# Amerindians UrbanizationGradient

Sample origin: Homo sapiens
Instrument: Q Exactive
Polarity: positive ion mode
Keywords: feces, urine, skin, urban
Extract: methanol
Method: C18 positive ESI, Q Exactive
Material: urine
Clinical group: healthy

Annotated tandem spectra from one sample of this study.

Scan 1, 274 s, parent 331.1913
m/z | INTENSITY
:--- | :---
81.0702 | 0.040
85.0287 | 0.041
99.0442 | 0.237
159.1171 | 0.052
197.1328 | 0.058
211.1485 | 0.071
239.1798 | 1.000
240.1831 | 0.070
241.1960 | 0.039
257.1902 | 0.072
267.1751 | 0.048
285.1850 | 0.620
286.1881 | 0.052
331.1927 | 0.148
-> Peaks explained: 285.1850 C19H25O2+, 257.1902 C18H25O+, 239.1798 C18H23+, 211.1485 C16H19+, 197.1328 C15H17+, 159.1171 C12H15+. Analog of Gibberellin A12 (C=C1CC23CC1CCC2C1(C)CCCC(C)(C(=O)O)C1C3C(=O)O); mass difference -2.0157, -H2. So [M+H]+ of C20H26O4. Most simply two fewer hydrogens (one more ring or double bond), position undetermined. The formula is firmer than the structure.

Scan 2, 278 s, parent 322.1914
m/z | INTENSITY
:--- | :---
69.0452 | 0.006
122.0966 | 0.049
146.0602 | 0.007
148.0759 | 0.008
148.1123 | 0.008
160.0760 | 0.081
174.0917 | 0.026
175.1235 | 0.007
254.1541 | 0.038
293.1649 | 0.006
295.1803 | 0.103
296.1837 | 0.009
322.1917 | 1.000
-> Peaks explained: 295.1803 C19H23N2O+, 160.0760 C10H10NO+. Ion formula C20H24N3O+; adduct and structure open. Estimated probability 0.98.

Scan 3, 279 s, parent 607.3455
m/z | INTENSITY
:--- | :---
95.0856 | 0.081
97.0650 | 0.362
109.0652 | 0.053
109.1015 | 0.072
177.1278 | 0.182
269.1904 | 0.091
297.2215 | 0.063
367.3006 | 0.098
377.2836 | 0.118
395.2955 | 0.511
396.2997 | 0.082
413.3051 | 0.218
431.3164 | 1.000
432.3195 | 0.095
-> Fragment formulas: 431.3164 C27H43O4+, 395.2955 C27H39O2+. Likely formula C33H50O10 ([M+H]+, ion C33H51O10+). Estimated probability 0.99.
